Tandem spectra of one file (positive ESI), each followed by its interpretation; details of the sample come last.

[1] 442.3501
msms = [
    (83.086,4.0,"C6H11+"),
    (85.028,53.2,"C4H5O2+"),
    (95.087,5.3),
    (97.100,3.9,"C7H13+"),
    (103.040,4.7),
    (104.111,2.8),
    (109.098,3.2),
    (133.099,3.8,"C10H13+"),
    (144.100,10.2,"C7H14NO2+"),
    (145.048,7.6,"C6H9O4+"),
    (184.071,3.6),
    (204.120,5.2,"C9H18NO4+"),
    (331.213,2.9),
    (442.351,100.0,"precursor")
]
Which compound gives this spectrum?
CAR 18:1;O, C25H47NO5, [M+H]+; acylcarnitine by its class-specific fragments. RT 6.3 min.

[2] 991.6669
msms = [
    (104.106,25.7,"C5H14NO+"),
    (155.068,3.0),
    (184.072,18.2,"C5H15NO4P+"),
    (459.235,3.2),
    (478.330,4.1),
    (496.270,6.7),
    (496.337,100.0),
    (497.289,3.1),
    (497.340,26.0),
    (498.339,4.7),
    (518.316,8.9),
    (519.317,3.1),
    (991.667,15.7,"precursor")
]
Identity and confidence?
Composition C48H101N2O14P2+; not identified further. Confidence 0.98. RT 6.5 min.

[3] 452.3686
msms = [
    (85.028,74.6,"C4H5O2+"),
    (86.030,5.7),
    (95.082,2.7),
    (109.099,2.4),
    (123.115,4.3,"C9H15+"),
    (144.099,11.3),
    (147.115,2.3),
    (291.266,3.2,"C20H35O+ (C7H15NO3 lost)"),
    (311.214,2.4),
    (393.296,3.4,"C24H41O4+ (C3H9N lost)"),
    (452.367,100.0,"precursor")
]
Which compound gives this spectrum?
Fragments are those of a acylcarnitine. Mass fits CAR 20:2, C27H49NO4, as [M+H]+. The chain is known only by its carbons and double bonds. RT 7.1 min.

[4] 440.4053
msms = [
    (85.064,4.7,"C5H9O+"),
    (102.089,12.1,"C5H12NO+"),
    (123.114,7.0,"C9H15+"),
    (184.169,3.8),
    (283.259,66.2,"C18H35O2+ (C9H19NO lost)"),
    (284.263,12.7),
    (300.286,15.6,"C18H38NO2+ (C9H16O lost)"),
    (301.286,6.0),
    (340.316,100.0,"C21H42NO2+ (C6H12O lost)"),
    (341.321,24.4),
    (440.405,56.5,"precursor")
]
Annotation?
C27H54NO3+; most likely C27H53NO3 as [M+H]+. No structure assigned. Confidence 0.95. RT 7.2 min.
Candidates for C27H53NO3 [M+H]+, with the chance of each: 0.20 CCCCCCCCCCCCCCCC(=O)OCCN1C(C)(C)CC(O)CC1(C)C (in silico); 0.80 other

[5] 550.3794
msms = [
    (86.096,4.7,"C5H12N+"),
    (104.105,22.4,"C5H14NO+"),
    (124.998,5.2,"C2H6O4P+"),
    (184.071,100.0,"C5H15NO4P+"),
    (185.075,4.5),
    (367.315,7.0,"C23H43O3+ (C5H14NO4P lost)"),
    (461.241,6.5),
    (479.236,3.8),
    (532.368,5.0,"C28H55NO6P+ (H2O lost)"),
    (550.382,28.7,"precursor")
]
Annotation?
Lipid LPC 20:1 (C28H56NO7P, [M+H]+); chains and positions are not fixed. Confidence 0.99. RT 7.2 min.

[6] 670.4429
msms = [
    (171.026,1.3,"C7H7O5+"),
    (175.128,1.2),
    (184.072,2.2,"C5H15NO4P+"),
    (226.944,2.9),
    (447.281,1.4,"C23H44O6P+"),
    (668.387,1.2),
    (670.443,100.0,"precursor")
]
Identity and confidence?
[M+H]+ of PC 28:4, C36H64NO8P (rule-based lipid annotation). Only the total of carbons and double bonds is known. RT 8.7 min.

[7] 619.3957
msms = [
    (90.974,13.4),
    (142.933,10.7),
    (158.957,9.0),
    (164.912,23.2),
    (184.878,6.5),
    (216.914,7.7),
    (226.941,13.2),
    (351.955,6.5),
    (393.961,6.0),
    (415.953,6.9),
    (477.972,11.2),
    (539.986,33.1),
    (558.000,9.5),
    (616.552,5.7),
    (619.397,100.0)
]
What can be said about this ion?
No confident match or formula. RT 10.0 min.

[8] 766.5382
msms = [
    (120.964,9.4),
    (158.964,20.7),
    (164.007,26.6),
    (203.179,8.6,"C15H23+"),
    (226.949,76.5),
    (265.251,8.3,"C18H33O+"),
    (339.287,34.3,"C21H39O3+"),
    (362.923,12.2),
    (430.910,8.3),
    (622.487,12.9,"C37H69NO4P+ (C6H8O4 lost)"),
    (624.499,7.3),
    (625.516,100.0,"C41H69O4+ (C2H8NO4P lost)"),
    (626.523,49.0),
    (627.523,8.5),
    (629.486,7.4,"C36H70O6P+ (C7H7NO2 lost)"),
    (720.462,9.9),
    (727.463,19.3),
    (763.503,8.7)
]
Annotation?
C43H77NO8P+; most likely C43H76NO8P as [M+H]+. No structure assigned. Likely class: Glycerophospholipids. Confidence 0.97. RT 12.1 min.

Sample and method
Sample origin: Mus musculus
Instrument: impact
Study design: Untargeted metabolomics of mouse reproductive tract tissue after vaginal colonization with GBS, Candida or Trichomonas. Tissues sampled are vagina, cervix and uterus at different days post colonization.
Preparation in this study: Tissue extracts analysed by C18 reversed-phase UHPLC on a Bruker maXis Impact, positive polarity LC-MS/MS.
Treatment: Candida colonization
Method: C18 RP-UHPLC positive maXis Impact
Material: cervix
Tags: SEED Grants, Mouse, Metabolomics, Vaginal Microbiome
